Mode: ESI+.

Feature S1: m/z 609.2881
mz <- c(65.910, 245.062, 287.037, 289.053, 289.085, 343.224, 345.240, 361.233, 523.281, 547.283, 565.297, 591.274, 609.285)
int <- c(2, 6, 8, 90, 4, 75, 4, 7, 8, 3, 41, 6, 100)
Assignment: Unassigned. RT = 6.0 min

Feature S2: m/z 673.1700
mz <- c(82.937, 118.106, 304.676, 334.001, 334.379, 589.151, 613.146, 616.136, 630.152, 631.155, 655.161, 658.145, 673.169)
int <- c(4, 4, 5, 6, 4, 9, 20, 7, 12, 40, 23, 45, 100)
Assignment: No annotation. RT = 5.5 min

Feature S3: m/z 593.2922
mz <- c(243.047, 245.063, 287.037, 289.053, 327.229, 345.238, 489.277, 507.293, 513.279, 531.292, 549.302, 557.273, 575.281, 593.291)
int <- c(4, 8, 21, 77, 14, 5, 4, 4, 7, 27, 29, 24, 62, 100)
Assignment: No annotation. RT = 6.1 min

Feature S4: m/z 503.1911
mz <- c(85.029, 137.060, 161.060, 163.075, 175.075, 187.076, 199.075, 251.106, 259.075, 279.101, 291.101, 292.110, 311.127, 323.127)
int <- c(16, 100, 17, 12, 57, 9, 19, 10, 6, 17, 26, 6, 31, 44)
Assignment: The ion is C26H31O10+. RT = 6.7 min

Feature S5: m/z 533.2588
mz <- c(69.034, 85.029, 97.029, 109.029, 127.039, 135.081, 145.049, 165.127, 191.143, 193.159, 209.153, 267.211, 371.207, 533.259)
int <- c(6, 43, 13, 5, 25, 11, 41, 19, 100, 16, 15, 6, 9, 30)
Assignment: The ion is C25H41O12+. RT = 5.4 min

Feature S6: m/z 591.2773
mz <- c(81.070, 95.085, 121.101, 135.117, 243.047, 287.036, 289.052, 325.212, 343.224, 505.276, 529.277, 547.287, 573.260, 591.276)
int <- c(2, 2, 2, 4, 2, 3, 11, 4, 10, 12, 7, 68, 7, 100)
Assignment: Main product ions: 547.287 C28H44NaO9+, 343.224 C20H32NaO3+, 135.117 C10H15+. Ion C29H44NaO11+, likely [M+Na]+ of C29H44O11; structure open. RT = 6.4 min

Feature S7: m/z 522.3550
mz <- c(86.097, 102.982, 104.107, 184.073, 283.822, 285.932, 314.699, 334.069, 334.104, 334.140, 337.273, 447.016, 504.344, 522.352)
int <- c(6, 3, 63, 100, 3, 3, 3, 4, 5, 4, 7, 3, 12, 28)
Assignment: Assigned ions: 184.073 C5H15NO4P+, 104.107 C5H14NO+, 86.097 C5H12N+. LPC 18:1, C26H52NO7P, [M+H]+; lysophosphatidylcholine by its class-specific fragments. RT = 6.7 min

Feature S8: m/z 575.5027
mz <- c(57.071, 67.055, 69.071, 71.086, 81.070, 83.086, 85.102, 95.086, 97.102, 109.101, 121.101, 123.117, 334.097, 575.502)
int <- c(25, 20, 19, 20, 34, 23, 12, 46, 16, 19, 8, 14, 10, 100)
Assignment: Ion C37H67O4+, likely [M+H-H2O]+ of C37H68O5; structure open. Likely class: Glycerolipids. RT = 7.0 min

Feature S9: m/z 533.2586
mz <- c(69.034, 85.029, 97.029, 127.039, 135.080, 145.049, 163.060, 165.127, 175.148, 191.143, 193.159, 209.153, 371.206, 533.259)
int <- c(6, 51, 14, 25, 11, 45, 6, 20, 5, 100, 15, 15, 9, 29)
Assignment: Peaks explained: 191.143 C13H19O+, 85.029 C4H5O2+. The ion is C25H41O12+. RT = 5.3 min

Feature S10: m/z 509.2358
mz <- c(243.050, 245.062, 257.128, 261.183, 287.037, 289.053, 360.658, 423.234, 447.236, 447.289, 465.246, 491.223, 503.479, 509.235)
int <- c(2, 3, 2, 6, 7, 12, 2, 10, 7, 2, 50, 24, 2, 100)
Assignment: Assigned ions: 465.246 C23H38NaO8+, 289.053 C9H14NaO9+. Ion C24H38NaO10+, likely [M+Na]+ of C24H38O10; structure open. RT = 6.2 min

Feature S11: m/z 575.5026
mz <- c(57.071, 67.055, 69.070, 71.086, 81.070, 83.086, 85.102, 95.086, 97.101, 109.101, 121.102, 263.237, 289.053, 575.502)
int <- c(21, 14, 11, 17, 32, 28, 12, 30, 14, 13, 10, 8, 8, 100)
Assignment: Main product ions: 95.086 C7H11+, 81.070 C6H9+. Ion C37H67O4+, likely [M+H-H2O]+ of C37H68O5; structure open. Likely class: Glycerolipids. RT = 6.9 min

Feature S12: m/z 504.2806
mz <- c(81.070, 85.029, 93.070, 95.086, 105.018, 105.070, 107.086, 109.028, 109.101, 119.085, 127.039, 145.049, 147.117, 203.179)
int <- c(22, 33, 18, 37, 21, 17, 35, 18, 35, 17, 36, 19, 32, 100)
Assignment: Ion C24H42NO10+, likely [M+NH4]+ of C24H38O10; structure open. Likely class: Prenol lipids. RT = 6.1 min

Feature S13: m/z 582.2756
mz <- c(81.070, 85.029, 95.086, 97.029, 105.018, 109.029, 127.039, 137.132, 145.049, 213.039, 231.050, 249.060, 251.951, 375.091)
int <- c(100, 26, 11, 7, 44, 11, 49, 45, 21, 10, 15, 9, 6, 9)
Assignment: Ion C25H44NO14+, likely [M+NH4]+ of C25H40O14; structure open. RT = 5.4 min

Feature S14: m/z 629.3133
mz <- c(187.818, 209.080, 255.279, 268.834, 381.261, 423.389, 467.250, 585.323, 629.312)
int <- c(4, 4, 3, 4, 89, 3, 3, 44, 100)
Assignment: Main product ions: 585.323 C22H49F3N4O8P+, 209.080 C5H14N4O3P+. Precursor ion composition C23H49F3N4O10P+; no structure assigned. RT = 6.1 min

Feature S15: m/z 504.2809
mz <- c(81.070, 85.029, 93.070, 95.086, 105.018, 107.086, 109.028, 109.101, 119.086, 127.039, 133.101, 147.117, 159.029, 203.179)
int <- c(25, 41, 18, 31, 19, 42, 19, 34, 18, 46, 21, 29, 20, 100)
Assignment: Fragments: 203.179 C15H23+, 127.039 C6H7O3+, 109.101 C8H13+, 107.086 C8H11+, 95.086 C7H11+, 85.029 C4H5O2+. Ion C24H42NO10+, likely [M+NH4]+ of C24H38O10; structure open. Likely class: Prenol lipids. RT = 6.1 min

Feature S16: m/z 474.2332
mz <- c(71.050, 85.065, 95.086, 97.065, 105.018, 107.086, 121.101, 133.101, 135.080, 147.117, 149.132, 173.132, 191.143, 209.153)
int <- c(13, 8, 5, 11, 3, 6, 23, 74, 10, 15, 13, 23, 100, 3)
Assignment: Fragments: 191.143 C13H19O+, 173.132 C13H17+, 133.101 C10H13+, 121.101 C9H13+. Ion C22H36NO10+, likely [M+NH4]+ of C22H32O10; structure open. RT = 5.6 min

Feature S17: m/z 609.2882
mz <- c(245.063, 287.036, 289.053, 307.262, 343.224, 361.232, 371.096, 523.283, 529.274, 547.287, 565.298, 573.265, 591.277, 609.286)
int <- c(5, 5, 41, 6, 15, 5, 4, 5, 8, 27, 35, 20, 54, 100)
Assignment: Fragments: 591.277 C29H44NaO11+, 565.298 C28H46NaO10+, 307.262 C18H36NaO2+, 289.053 C9H14NaO9+. Ion C29H46NaO12+, likely [M+Na]+ of C29H46O12; structure open. RT = 5.4 min

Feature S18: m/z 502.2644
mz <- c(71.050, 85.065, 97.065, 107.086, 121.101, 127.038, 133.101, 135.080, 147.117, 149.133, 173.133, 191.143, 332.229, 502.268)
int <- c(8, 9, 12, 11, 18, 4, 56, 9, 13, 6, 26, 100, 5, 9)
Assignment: Ion C24H40NO10+, likely [M+NH4]+ of C24H36O10; structure open. Likely class: Fatty Acyls. RT = 5.6 min

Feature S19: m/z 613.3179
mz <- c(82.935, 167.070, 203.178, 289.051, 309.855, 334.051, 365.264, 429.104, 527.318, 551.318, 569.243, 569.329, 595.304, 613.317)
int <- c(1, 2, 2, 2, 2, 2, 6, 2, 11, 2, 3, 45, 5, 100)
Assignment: Best formula C36H41FN4O4 as [M+H]+; not identified further. RT = 5.6 min

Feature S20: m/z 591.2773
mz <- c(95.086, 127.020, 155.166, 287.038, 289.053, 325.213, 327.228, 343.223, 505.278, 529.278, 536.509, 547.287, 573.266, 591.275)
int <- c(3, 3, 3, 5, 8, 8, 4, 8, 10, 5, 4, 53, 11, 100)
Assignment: Peaks explained: 547.287 C28H44NaO9+, 529.278 C28H42NaO8+, 505.278 C26H42NaO8+, 289.053 C9H14NaO9+. Ion C29H44NaO11+, likely [M+Na]+ of C29H44O11; structure open. RT = 6.5 min

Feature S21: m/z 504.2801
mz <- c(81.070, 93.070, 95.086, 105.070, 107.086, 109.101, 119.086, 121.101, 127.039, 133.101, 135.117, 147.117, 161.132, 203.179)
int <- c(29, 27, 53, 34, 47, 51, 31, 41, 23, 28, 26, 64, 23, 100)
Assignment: Ion C24H42NO10+, likely [M+NH4]+ of C24H38O10; structure open. Likely class: Prenol lipids. RT = 6.1 min

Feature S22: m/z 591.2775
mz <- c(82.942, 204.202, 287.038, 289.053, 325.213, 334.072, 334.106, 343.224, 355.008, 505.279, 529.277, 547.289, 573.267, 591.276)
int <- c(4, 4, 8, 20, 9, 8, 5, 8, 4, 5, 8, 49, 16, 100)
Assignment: Ion C29H44NaO11+, likely [M+Na]+ of C29H44O11; structure open. RT = 6.3 min

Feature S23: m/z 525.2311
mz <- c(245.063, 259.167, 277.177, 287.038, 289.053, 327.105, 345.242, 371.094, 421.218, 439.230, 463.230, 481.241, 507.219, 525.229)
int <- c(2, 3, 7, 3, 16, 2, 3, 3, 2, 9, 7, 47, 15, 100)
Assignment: Peaks explained: 481.241 C23H38NaO9+, 463.230 C23H36NaO8+, 439.230 C21H36NaO8+, 277.177 C15H26NaO3+. Ion C24H38NaO11+, likely [M+Na]+ of C24H38O11; structure open. RT = 5.2 min

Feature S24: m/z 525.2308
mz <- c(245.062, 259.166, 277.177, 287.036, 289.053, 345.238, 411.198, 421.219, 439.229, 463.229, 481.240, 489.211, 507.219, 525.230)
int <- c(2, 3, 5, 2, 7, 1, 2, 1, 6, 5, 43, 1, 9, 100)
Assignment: Ion C24H38NaO11+, likely [M+Na]+ of C24H38O11; structure open. RT = 5.4 min

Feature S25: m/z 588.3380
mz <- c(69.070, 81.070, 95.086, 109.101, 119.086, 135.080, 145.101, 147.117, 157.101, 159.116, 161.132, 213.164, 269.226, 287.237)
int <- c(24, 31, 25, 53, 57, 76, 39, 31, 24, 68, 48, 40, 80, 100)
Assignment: C29H46O11, [M+NH4]+: C=C1C(OC2OC(CO)C(O)C(O)C2O)CC2C(C)(C)C(O)CCC2(C)C1CCC(C)=CCOC(=O)CC(=O)O or an isomer (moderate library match). (Lipids and lipid-like molecules / Prenol lipids). RT = 6.2 min

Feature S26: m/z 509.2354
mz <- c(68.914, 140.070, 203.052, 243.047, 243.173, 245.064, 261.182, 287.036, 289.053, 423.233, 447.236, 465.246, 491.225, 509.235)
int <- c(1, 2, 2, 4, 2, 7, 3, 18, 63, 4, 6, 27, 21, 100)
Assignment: Main product ions: 491.225 C24H36NaO9+, 465.246 C23H38NaO8+, 289.053 C9H14NaO9+. Ion C24H38NaO10+, likely [M+Na]+ of C24H38O10; structure open. RT = 6.1 min

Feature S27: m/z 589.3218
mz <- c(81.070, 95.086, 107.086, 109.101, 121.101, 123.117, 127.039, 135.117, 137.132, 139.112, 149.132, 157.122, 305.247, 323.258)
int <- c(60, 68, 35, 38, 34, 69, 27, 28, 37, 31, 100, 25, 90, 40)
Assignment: Ion C29H49O12+, likely [M+H]+ of C29H48O12; structure open. Likely class: Prenol lipids. RT = 5.2 min

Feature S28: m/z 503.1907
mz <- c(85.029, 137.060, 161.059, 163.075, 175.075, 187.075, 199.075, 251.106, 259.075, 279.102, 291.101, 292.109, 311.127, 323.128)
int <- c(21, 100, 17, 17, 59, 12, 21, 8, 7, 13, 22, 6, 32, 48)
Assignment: The ion is C26H31O10+. RT = 6.7 min

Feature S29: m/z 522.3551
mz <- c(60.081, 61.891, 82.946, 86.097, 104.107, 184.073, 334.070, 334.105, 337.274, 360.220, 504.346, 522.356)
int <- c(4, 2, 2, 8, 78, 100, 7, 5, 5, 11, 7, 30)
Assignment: Fragments are those of a lysophosphatidylcholine. Mass fits LPC 18:1, C26H52NO7P, as [M+H]+. RT = 6.8 min

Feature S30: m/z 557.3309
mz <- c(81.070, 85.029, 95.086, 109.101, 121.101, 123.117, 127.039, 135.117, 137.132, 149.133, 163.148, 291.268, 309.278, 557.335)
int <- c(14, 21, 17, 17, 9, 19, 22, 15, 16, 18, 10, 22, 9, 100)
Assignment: The ion is C29H49O10+. Likely class: Prenol lipids. RT = 5.7 min

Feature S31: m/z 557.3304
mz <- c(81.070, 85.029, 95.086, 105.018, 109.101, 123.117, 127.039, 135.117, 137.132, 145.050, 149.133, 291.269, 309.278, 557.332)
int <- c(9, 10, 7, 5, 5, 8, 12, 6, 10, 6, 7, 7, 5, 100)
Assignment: The ion is C29H49O10+. Likely class: Prenol lipids. RT = 5.8 min

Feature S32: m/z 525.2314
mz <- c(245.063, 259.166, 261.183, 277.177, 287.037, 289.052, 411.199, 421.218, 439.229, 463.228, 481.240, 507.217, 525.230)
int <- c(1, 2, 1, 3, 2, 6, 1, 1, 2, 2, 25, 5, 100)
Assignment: Peaks explained: 481.240 C23H38NaO9+, 245.063 C8H14NaO7+. Ion C24H38NaO11+, likely [M+Na]+ of C24H38O11; structure open. RT = 5.4 min

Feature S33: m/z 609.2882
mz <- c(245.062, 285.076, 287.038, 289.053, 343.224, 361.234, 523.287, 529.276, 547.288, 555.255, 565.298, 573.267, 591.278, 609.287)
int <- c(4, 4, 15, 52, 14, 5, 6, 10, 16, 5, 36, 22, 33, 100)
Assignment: Ion C29H46NaO12+, likely [M+Na]+ of C29H46O12; structure open. RT = 5.3 min

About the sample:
Sample origin: Tradescantia
Mass spectrometer: Orbitrap Fusion
Setting: botanical garden, adult live plants
Material: leaf
Data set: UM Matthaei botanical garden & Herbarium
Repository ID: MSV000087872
